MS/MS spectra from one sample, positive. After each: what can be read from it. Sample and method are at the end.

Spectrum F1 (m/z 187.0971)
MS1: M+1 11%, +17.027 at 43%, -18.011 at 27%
1. 123.082 [10000] C8H11O+ (CH2O2 + H2O lost)
2. 95.086 [9292] C7H11+ (C2H4O4 lost)
3. 81.070 [6182] C6H9+
4. 155.108 [3838]
5. 109.102 [3408] C8H13+ (CH2O4 lost)
6. 79.054 [2744] C6H7+
Interpretation: Ion C9H15O4+, likely [M+H]+ of C9H14O4; structure open. Observed at 2.5 min. Energy setting: 20.

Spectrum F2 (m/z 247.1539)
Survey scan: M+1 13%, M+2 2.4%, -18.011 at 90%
1. 229.143 [10000] C12H21O4+ (H2O lost)
2. 125.097 [9648] C8H13O+
3. 97.102 [8120] C7H13+
4. 189.113 [4771] C9H17O4+ (C3H6O lost)
5. 171.103 [4729] C9H15O3+ (C3H8O2 lost)
6. 83.086 [3940] C6H11+
7. 69.071 [1949] C5H9+
8. 107.086 [1633] C8H11+
9. 143.071 [1534] C7H11O3+
10. 230.148 [1394]
Interpretation: Ion C12H23O5+, likely [M+H]+ of C12H22O5; structure open. Likely class: Hydroxy acids and derivatives. Observed at 2.4 min. Energy setting: 20.
Possible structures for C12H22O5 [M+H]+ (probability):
  49% 9-(3-hydroxypropoxy)-9-oxononanoic acid, O=C(O)CCCCCCCC(=O)OCCCO
  15% 9-(2-hydroxypropoxy)-9-oxononanoic acid, CC(O)COC(=O)CCCCCCCC(=O)O
  4% 9-(1-hydroxypropan-2-yloxy)-9-oxononanoic acid, CC(CO)OC(=O)CCCCCCCC(=O)O
  32% something else

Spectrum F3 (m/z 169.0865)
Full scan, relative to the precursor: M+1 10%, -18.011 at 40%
1. 123.082 [10000] C8H11O+ (CH2O2 lost)
2. 95.086 [8652] C7H11+ (C2H2O3 lost)
3. 81.070 [4236] C6H9+ (C3H4O3 lost)
4. 125.061 [3616] C7H9O2+ (C2H4O lost)
5. 79.054 [3496] C6H7+ (C3H6O3 lost)
6. 97.065 [3367] C6H9O+ (C3H4O2 lost)
7. 67.054 [2776] C5H7+
8. 105.070 [1719] C8H9+ (CH2O2 + H2O lost)
9. 169.087 [930] C9H13O3+ (precursor)
10. 124.085 [916]
Interpretation: Ion formula C9H13O3+; adduct and structure open. Observed at 2.8 min. Energy setting: 20.

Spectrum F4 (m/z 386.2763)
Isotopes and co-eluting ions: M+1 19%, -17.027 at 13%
1. 89.060 [10000] C4H9O2+
2. 369.249 [7666] C17H37O8+ (NH3 lost)
3. 133.087 [4512] C6H13O3+
4. 103.076 [3379] C5H11O2+
5. 147.103 [3201] C7H15O3+
6. 370.252 [1471]
7. 101.060 [1322] C5H9O2+
8. 386.275 [1247] C17H40NO8+ (precursor)
9. 191.128 [1037] C9H19O4+
10. 177.113 [930] C8H17O4+
Interpretation: Ion C17H40NO8+, likely [M+NH4]+ of C17H36O8; structure open. Likely class: Organooxygen compounds. Observed at 2.2 min. Energy setting: 20.

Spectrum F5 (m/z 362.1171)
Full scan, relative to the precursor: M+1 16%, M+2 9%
1. 362.117 [10000] C17H20N3O4S+ (precursor)
2. 150.092 [4155] C9H12NO+
3. 168.103 [2756] C9H14NO2+
4. 149.072 [2512] C8H9N2O+
5. 151.099 [1763]
6. 298.155 [1660] C17H20N3O2+ (O2S lost)
7. 120.082 [1554] C8H10N+
8. 195.023 [1209]
9. 166.087 [876] C9H12NO2+
10. 214.053 [612]
Interpretation: Tentative: Omeprazole sulfone (C17H19N3O4S, [M+H]+), COc1ccc2[nH]c(S(=O)(=O)Cc3ncc(C)c(OC)c3C)nc2c1, or a close isomer. Compound class: Organoheterocyclic compounds / Benzimidazoles. Observed at 2.5 min. Energy setting: 20.

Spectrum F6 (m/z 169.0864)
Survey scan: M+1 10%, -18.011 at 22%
1. 95.086 [10000] C7H11+ (C2H2O3 lost)
2. 79.055 [4910] C6H7+ (C3H6O3 lost)
3. 81.070 [4624] C6H9+ (C3H4O3 lost)
4. 123.081 [3440] C8H11O+ (CH2O2 lost)
5. 67.054 [2917] C5H7+
6. 105.070 [2117] C8H9+ (CH2O2 + H2O lost)
7. 109.102 [1613]
8. 97.102 [1210] C7H13+ (C2O3 lost)
Interpretation: Ion formula C9H13O3+; adduct and structure open. Observed at 2.6 min. Energy setting: 20.

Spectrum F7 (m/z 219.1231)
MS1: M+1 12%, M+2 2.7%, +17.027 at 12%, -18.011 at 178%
1. 137.097 [10000] C9H13O+ (CH6O4 lost)
2. 69.070 [7065] C5H9+
3. 119.087 [6299] C9H11+
4. 143.071 [4194] C7H11O3+ (C3H8O2 lost)
5. 95.086 [4153] C7H11+
6. 201.112 [4126] C10H17O4+ (H2O lost)
7. 125.060 [3899] C7H9O2+ (C3H10O3 lost)
8. 109.103 [3064] C8H13+
9. 165.093 [2524] C10H13O2+ (3 H2O lost)
10. 91.054 [2460] C7H7+
Interpretation: Ion C10H19O5+, likely [M+H]+ of C10H18O5; structure open. Likely class: Hydroxy acids and derivatives. Observed at 2.6 min. Energy setting: 20.

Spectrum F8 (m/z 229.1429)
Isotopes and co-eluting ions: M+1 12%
1. 97.101 [10000] C7H13+
2. 125.097 [9717] C8H13O+
3. 229.144 [6675] C12H21O4+ (precursor)
4. 83.086 [5923] C6H11+
5. 109.102 [3499] C8H13+
6. 107.086 [3403] C8H11+
7. 171.102 [3230] C9H15O3+ (C3H6O lost)
8. 81.071 [3125] C6H9+
9. 95.086 [3018] C7H11+
10. 69.071 [2017] C5H9+
Interpretation: Ion formula C12H21O4+; adduct and structure open. Observed at 2.3 min. Energy setting: 20.
Possible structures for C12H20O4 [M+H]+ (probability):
  11% 2-methyl-1,4-dioxacyclotridecane-5,13-dione, CC1COC(=O)CCCCCCCC(=O)O1
  11% 1,5-dioxacyclotetradecane-6,14-dione, O=C1CCCCCCCC(=O)OCCCO1
  78% something else

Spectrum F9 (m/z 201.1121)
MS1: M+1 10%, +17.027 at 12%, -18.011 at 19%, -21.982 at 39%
1. 123.081 [10000] C8H11O+ (C2H6O3 lost)
2. 95.086 [7231] C7H11+
3. 81.070 [2734] C6H9+
4. 169.086 [2163] C9H13O3+ (CH4O lost)
5. 187.098 [2150]
6. 141.092 [1935] C8H13O2+ (C2H4O2 lost)
7. 79.054 [1886] C6H7+
8. 151.077 [1643] C9H11O2+ (CH6O2 lost)
9. 105.071 [1353] C8H9+ (C2H8O4 lost)
10. 69.069 [745]
Interpretation: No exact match. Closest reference: Cantharidin, CC12C(=O)OC(=O)C1(C)C1CCC2O1 ([M+H]+ 197.0808), shifted by +4.0313 (+H4). Ion C10H17O4+, neutral C10H16O4. The formula is firmer than the structure. May be an in-source fragment of F7. Observed at 2.6 min. Energy setting: 20.

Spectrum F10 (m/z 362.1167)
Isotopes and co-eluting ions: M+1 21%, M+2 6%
1. 362.117 [10000] C17H20N3O4S+ (precursor)
2. 150.092 [5073] C9H12NO+
3. 149.072 [3030] C8H9N2O+
4. 168.103 [2898] C9H14NO2+
5. 151.099 [1853]
6. 298.155 [1815] C17H20N3O2+ (O2S lost)
7. 120.082 [1652] C8H10N+
8. 195.023 [1228]
9. 166.088 [793] C9H12NO2+
10. 214.054 [680] C9H12NO3S+
Interpretation: C17H19N3O4S, [M+H]+: Omeprazole sulfone or an isomer (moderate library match). COc1ccc2[nH]c(S(=O)(=O)Cc3ncc(C)c(OC)c3C)nc2c1. (Organoheterocyclic compounds > Benzimidazoles). Observed at 2.6 min. Energy setting: 20.

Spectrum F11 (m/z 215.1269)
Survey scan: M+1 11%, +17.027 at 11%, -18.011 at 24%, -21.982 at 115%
1. 151.113 [10000] C10H15O+ (CH2O2 + H2O lost)
2. 95.086 [9619] C7H11+
3. 83.086 [8691] C6H11+
4. 133.102 [7422] C10H13+ (CH6O4 lost)
5. 119.087 [6460] C9H11+ (C2H8O4 lost)
6. 69.070 [6426] C5H9+
7. 67.054 [6201] C5H7+
8. 109.102 [6187] C8H13+
9. 215.129 [5488] C11H19O4+ (precursor)
10. 91.055 [4822] C7H7+
Interpretation: Ion C11H19O4+, likely [M+H]+ of C11H18O4; structure open. Observed at 2.4 min. Energy setting: 20.

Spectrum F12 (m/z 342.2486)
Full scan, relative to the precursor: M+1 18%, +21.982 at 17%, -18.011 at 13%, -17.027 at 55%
1. 89.060 [10000] C4H9O2+
2. 325.222 [7246] C15H33O7+ (NH3 lost)
3. 133.087 [4358] C6H13O3+
4. 103.076 [4248] C5H11O2+
5. 147.103 [3252] C7H15O3+
6. 191.129 [1925]
7. 326.226 [1097]
8. 161.118 [1032] C8H17O3+
9. 87.044 [829] C4H7O2+
10. 101.060 [823] C5H9O2+
Interpretation: Ion C15H36NO7+, likely [M+NH4]+ of C15H32O7; structure open. Likely class: Organooxygen compounds. Observed at 2.2 min. Energy setting: 20.

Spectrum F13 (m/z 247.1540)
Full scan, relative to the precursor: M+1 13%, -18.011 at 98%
1. 125.097 [10000] C8H13O+
2. 97.102 [9336] C7H13+
3. 229.144 [8442] C12H21O4+ (H2O lost)
4. 171.102 [4578] C9H15O3+ (C3H8O2 lost)
5. 189.114 [4441] C9H17O4+ (C3H6O lost)
6. 83.086 [3953] C6H11+
7. 107.086 [2576] C8H11+
8. 123.081 [1783] C8H11O+
9. 81.070 [1526] C6H9+
10. 211.135 [1272] C12H19O3+ (2 H2O lost)
Interpretation: Ion C12H23O5+, likely [M+H]+ of C12H22O5; structure open. Likely class: Hydroxy acids and derivatives. Observed at 2.3 min. Energy setting: 20.
Possible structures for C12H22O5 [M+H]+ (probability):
  49% 9-(3-hydroxypropoxy)-9-oxononanoic acid, O=C(O)CCCCCCCC(=O)OCCCO
  15% 9-(2-hydroxypropoxy)-9-oxononanoic acid, CC(O)COC(=O)CCCCCCCC(=O)O
  4% 9-(1-hydroxypropan-2-yloxy)-9-oxononanoic acid, CC(CO)OC(=O)CCCCCCCC(=O)O
  32% something else

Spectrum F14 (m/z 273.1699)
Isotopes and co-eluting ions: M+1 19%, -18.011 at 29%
1. 123.081 [10000] C8H11O+
2. 95.086 [4875] C7H11+
3. 169.087 [3308] C9H13O3+
4. 151.077 [3174]
5. 187.098 [2727] C9H15O4+ (C5H10O lost)
6. 255.158 [2130] C14H23O4+ (H2O lost)
7. 81.070 [1863] C6H9+
8. 141.093 [1733] C8H13O2+
9. 273.169 [1525] C14H25O5+ (precursor)
10. 105.070 [1194] C8H9+
Interpretation: Ion formula C14H25O5+; adduct and structure open. Observed at 2.8 min. Energy setting: 20.

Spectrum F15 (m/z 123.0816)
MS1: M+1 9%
1. 123.081 [10000] C8H11O+ (precursor)
2. 67.054 [9160] C5H7+ (C3H4O lost)
3. 79.055 [7935] C6H7+ (C2H4O lost)
4. 95.086 [6865] C7H11+ (CO lost)
5. 105.045 [3462]
6. 95.049 [2209] C6H7O+ (C2H4 lost)
7. 81.071 [1917] C6H9+ (C2H2O lost)
8. 77.038 [1703] C6H5+ (C2H6O lost)
9. 65.039 [1379] C5H5+ (C3H6O lost)
10. 93.069 [1345] C7H9+ (CH2O lost)
Interpretation: Ion formula C8H11O+; adduct and structure open. Observed at 2.7 min. Energy setting: 20.

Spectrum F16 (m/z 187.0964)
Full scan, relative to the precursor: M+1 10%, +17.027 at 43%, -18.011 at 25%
1. 123.081 [10000] C8H11O+ (CH2O2 + H2O lost)
2. 95.086 [5122] C7H11+ (C2H4O4 lost)
3. 81.070 [3008] C6H9+
4. 79.054 [1730] C6H7+
5. 151.076 [1484] C9H11O2+ (2 H2O lost)
6. 67.054 [1226] C5H7+
7. 141.093 [1215] C8H13O2+ (CH2O2 lost)
8. 105.070 [1169] C8H9+ (CH6O4 lost)
9. 124.086 [858]
10. 109.103 [792] C8H13+ (CH2O4 lost)
Interpretation: Ion formula C9H15O4+; adduct and structure open. Observed at 2.6 min. Energy setting: 20.

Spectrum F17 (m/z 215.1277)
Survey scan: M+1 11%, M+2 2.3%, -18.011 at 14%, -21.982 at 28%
1. 83.086 [10000] C6H11+
2. 69.070 [7612] C5H9+
3. 133.102 [5742] C10H13+ (CH6O4 lost)
4. 151.113 [4836] C10H15O+ (CH2O2 + H2O lost)
5. 101.060 [4783] C5H9O2+
6. 215.128 [4248] C11H19O4+ (precursor)
7. 111.045 [3716] C6H7O2+
8. 129.055 [3457] C6H9O3+ (C5H10O lost)
9. 137.098 [3296] C9H13O+ (C2H6O3 lost)
10. 91.055 [2832] C7H7+
Interpretation: Ion formula C11H19O4+; adduct and structure open. Observed at 2.5 min. Energy setting: 20.

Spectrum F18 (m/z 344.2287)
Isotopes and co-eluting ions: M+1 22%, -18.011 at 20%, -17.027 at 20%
1. 89.060 [10000] C4H9O2+ (*CCOCCO)
2. 327.201 [8057] C14H31O8+ (NH3 lost)
3. 133.087 [5103] C6H13O3+ (*CCOCCOCCO)
4. 328.205 [1434]
5. 177.113 [1304] C8H17O4+ (*CCOCCOCCOCCO)
6. 103.039 [1068] C4H7O3+
7. 117.055 [817] C5H9O3+
8. 103.077 [652] C5H11O2+
9. 325.184 [551]
10. 344.229 [477] C14H34NO8+ (precursor)
Interpretation: [M+NH4]+ of C14H30O8: heptaethylene glycol, OCCOCCOCCOCCOCCOCCOCCO. Likely class: Organooxygen compounds. Observed at 2.6 min. Energy setting: 20.
Possible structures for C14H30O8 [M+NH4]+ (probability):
  94% heptaethylene glycol, OCCOCCOCCOCCOCCOCCOCCO
  6% something else

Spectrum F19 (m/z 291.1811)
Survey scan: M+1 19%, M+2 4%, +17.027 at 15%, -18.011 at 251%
1. 123.081 [10000] C8H11O+
2. 95.086 [3572] C7H11+
3. 169.087 [3542]
4. 151.076 [3149] C9H11O2+
5. 187.097 [2915] C9H15O4+
6. 81.070 [1699] C6H9+
7. 255.159 [1632] C14H23O4+ (2 H2O lost)
8. 141.092 [1572] C8H13O2+
9. 105.070 [975] C8H9+
10. 79.054 [956] C6H7+
Interpretation: Ion C14H27O6+, likely [M+H]+ of C14H26O6; structure open. Observed at 2.8 min. Energy setting: 20.

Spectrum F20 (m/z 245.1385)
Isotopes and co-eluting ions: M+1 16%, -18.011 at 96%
1. 123.081 [10000] C8H11O+
2. 95.086 [4878] C7H11+
3. 141.055 [2996] C7H9O3+
4. 151.077 [2686] C9H11O2+ (C3H10O3 lost)
5. 113.061 [2158] C6H9O2+
6. 177.092 [2067] C11H13O2+ (CH8O3 lost)
7. 79.054 [2058] C6H7+
8. 81.070 [2051] C6H9+
9. 213.113 [1938] C11H17O4+ (CH4O lost)
10. 105.071 [1799] C8H9+
Interpretation: Ion formula C12H21O5+; adduct and structure open. Observed at 3.1 min. Energy setting: 20.

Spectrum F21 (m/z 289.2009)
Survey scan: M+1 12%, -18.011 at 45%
1. 257.175 [10000] C14H25O4+ (CH4O lost)
2. 125.097 [7188] C8H13O+
3. 97.102 [5728] C7H13+
4. 171.102 [5454] C9H15O3+
5. 189.113 [3972] C9H17O4+
6. 69.070 [3250] C5H9+
7. 83.086 [1913] C6H11+
8. 107.086 [1395] C8H11+
9. 275.186 [1057] C14H27O5+ (CH2 lost)
10. 81.070 [731] C6H9+
Interpretation: Ion C15H29O5+, likely [M+H]+ of C15H28O5; structure open. Observed at 2.2 min. Energy setting: 20.
Possible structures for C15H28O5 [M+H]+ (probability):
  8% neopentyl glycol sebacate, CC(C)(CO)COC(=O)CCCCCCCCC(=O)O
  8% 9-(6-hydroxyhexoxy)-9-oxononanoic acid, O=C(O)CCCCCCCC(=O)OCCCCCCO
  84% something else

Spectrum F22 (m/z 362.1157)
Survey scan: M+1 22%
1. 362.117 [10000] C17H20N3O4S+ (precursor)
2. 150.092 [3174] C9H12NO+ (*Cc1ncc(C)c(OC)c1C)
3. 168.103 [2979] C9H14NO2+
4. 149.072 [2234] C8H9N2O+ (*c1nc2ccc(OC)cc2[nH]1)
5. 151.101 [1791]
6. 298.155 [1749] C17H20N3O2+ (O2S lost)
7. 120.082 [1250] C8H10N+
8. 195.023 [1121]
9. 118.087 [906] C5H12NO2+
10. 136.077 [723] C8H10NO+ (*c1ncc(C)c(OC)c1C)
Interpretation: [M+H]+ of C17H19N3O4S: Omeprazole sulfone, COc1ccc2nc(S(=O)(=O)Cc3ncc(C)c(OC)c3C)[nH]c2c1. Likely class: Benzimidazoles. Observed at 2.4 min. Energy setting: 20.
Possible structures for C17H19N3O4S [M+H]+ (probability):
  92% Omeprazole sulfone, COc1ccc2nc(S(=O)(=O)Cc3ncc(C)c(OC)c3C)[nH]c2c1
  8% something else

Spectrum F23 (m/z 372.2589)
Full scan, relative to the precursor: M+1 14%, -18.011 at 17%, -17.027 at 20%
1. 89.060 [10000] C4H9O2+
2. 355.233 [7466] C16H35O8+ (NH3 lost)
3. 133.087 [5371] C6H13O3+
4. 103.076 [2075] C5H11O2+
5. 356.235 [1536]
6. 147.103 [1370] C7H15O3+
7. 177.113 [1193] C8H17O4+
8. 372.261 [1008] C16H38NO8+ (precursor)
9. 191.128 [939] C9H19O4+
10. 353.254 [759]
Interpretation: Ion C16H38NO8+, likely [M+NH4]+ of C16H34O8; structure open. Likely class: Organooxygen compounds. Observed at 2.3 min. Energy setting: 20.
Possible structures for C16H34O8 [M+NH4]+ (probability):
  30% COCCOCCOCCOCCOCCOCCOCCOC
  4% CCOCCOCCOCCOCCOCCOCCOCCO
  3% COCCCOCCOCCOCCOCCOCCOCCO (in silico)
  63% something else

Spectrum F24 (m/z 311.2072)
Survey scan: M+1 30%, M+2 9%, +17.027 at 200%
1. 103.076 [10000] C5H11O2+
2. 89.060 [5933] C4H9O2+
3. 101.060 [5205] C5H9O2+
4. 117.091 [3647] C6H13O2+
5. 295.211 [3293]
6. 133.087 [2866] C6H13O3+
7. 161.118 [2627] C8H17O3+
8. 101.097 [2153] C6H13O+
Interpretation: Ion C14H31O7+, likely [M+H]+ of C14H30O7; structure open. Likely class: Organooxygen compounds. Observed at 2.4 min. Energy setting: 20.
Possible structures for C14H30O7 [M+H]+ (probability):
  24% COCCOCCOCCOCCOCCOCCOC
  5% COCCOCCOCCCOCCOCCOCCO (in silico)
  4% COCCOCCOCCOCCCOCCOCCO
  3% CCOCCOCCOCCOCCOCCOCCO
  64% something else

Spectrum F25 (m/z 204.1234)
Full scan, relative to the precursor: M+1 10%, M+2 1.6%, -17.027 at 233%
1. 123.081 [10000] C8H11O+ (CH7NO3 lost)
2. 95.086 [6514] C7H11+
3. 81.070 [3223] C6H9+
4. 187.098 [2510] C9H15O4+ (NH3 lost)
5. 169.087 [2417] C9H13O3+ (H2O + NH3 lost)
6. 151.077 [2056] C9H11O2+ (2 H2O + NH3 lost)
7. 141.092 [2032] C8H13O2+ (CH5NO2 lost)
8. 79.054 [1858] C6H7+
9. 105.070 [1216] C8H9+ (CH9NO4 lost)
10. 124.085 [767]
Interpretation: Ion C9H18NO4+, likely [M+NH4]+ of C9H14O4; structure open. Observed at 2.6 min. Energy setting: 20.

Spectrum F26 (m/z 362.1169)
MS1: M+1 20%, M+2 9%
1. 362.118 [10000] C17H20N3O4S+ (precursor)
2. 150.092 [4055] C9H12NO+
3. 168.103 [2681] C9H14NO2+
4. 149.072 [2095] C8H9N2O+
5. 151.100 [1758]
6. 298.155 [1600] C17H20N3O2+ (O2S lost)
7. 120.082 [1177] C8H10N+
8. 195.024 [977]
9. 166.086 [665] C9H12NO2+
10. 136.078 [628] C8H10NO+
Interpretation: C17H19N3O4S, [M+H]+: Omeprazole sulfone or an isomer (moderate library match). Cc1c(CS(=O)(=O)c2nc3cc(OC)ccc3[nH]2)ncc(C)c1OC. Class: Organoheterocyclic compounds > Benzimidazoles. Observed at 2.4 min. Energy setting: 20.

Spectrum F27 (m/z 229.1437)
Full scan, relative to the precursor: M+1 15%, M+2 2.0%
1. 125.097 [10000] C8H13O+
2. 97.102 [8867] C7H13+
3. 229.144 [8311] C12H21O4+ (precursor)
4. 83.086 [5234] C6H11+
5. 81.070 [2783] C6H9+
6. 107.086 [2537] C8H11+
7. 69.070 [2491] C5H9+
8. 171.103 [2397] C9H15O3+ (C3H6O lost)
9. 67.055 [1841] C5H7+
10. 79.054 [1573] C6H7+
Interpretation: Ion formula C12H21O4+; adduct and structure open. Observed at 2.3 min. Energy setting: 20.
Possible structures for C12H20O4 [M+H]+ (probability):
  38% 1,5-dioxacyclotetradecane-6,14-dione, O=C1CCCCCCCC(=O)OCCCO1
  12% 2-methyl-1,4-dioxacyclotridecane-5,13-dione, CC1COC(=O)CCCCCCCC(=O)O1
  50% something else

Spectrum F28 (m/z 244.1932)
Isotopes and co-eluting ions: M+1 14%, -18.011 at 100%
1. 226.181 [10000] C13H24NO2+ (H2O lost)
2. 83.086 [4451] C6H11+
3. 81.070 [2417] C6H9+
4. 95.085 [2225] C7H11+
5. 69.070 [2201] C5H9+
6. 182.091 [2064]
7. 123.082 [2062] C8H11O+
8. 227.184 [2021]
9. 79.055 [1976] C6H7+
10. 97.101 [1946] C7H13+
Interpretation: Ion C13H26NO3+, likely [M+H]+ of C13H25NO3; structure open. Likely class: Fatty Acyls. Observed at 2.8 min. Energy setting: 20.
Possible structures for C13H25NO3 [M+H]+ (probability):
  21% 13-amino-13-oxotridecanoic acid, NC(=O)CCCCCCCCCCCC(=O)O (in silico)
  79% something else

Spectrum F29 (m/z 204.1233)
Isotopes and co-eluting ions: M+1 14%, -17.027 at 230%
1. 123.081 [10000] C8H11O+ (CH7NO3 lost)
2. 95.086 [6538] C7H11+
3. 81.070 [3557] C6H9+
4. 141.092 [2561] C8H13O2+ (CH5NO2 lost)
5. 187.098 [2375] C9H15O4+ (NH3 lost)
6. 169.087 [2367] C9H13O3+ (H2O + NH3 lost)
7. 79.054 [1925] C6H7+
8. 151.076 [1917] C9H11O2+ (2 H2O + NH3 lost)
9. 105.070 [1218] C8H9+ (CH9NO4 lost)
10. 124.085 [1102]
Interpretation: Ion formula C9H18NO4+; adduct and structure open. Observed at 2.5 min. Energy setting: 20.

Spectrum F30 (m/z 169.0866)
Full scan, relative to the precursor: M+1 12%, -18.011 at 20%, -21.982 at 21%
1. 95.086 [10000] C7H11+ (C2H2O3 lost)
2. 81.070 [9614] C6H9+ (C3H4O3 lost)
3. 79.055 [8760] C6H7+ (C3H6O3 lost)
4. 67.055 [7021] C5H7+
5. 123.082 [6011] C8H11O+ (CH2O2 lost)
6. 97.102 [4519] C7H13+ (C2O3 lost)
7. 105.070 [3589] C8H9+ (CH2O2 + H2O lost)
8. 109.102 [3440]
9. 83.085 [3247] C6H11+ (C3H2O3 lost)
Interpretation: Ion formula C9H13O3+; adduct and structure open. Observed at 2.6 min. Energy setting: 20.

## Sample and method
Species: Homo sapiens
Instrument: Bruker Impact II QqTOF
Preparation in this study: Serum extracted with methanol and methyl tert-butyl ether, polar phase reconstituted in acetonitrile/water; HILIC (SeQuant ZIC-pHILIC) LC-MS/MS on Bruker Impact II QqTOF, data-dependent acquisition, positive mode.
Material: serum
Clinical group: compensated NAFLD-related cirrhosis
Method: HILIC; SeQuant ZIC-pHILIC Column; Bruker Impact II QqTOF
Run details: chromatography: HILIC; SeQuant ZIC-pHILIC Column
Study: Cirrhosis-related metabolomics study
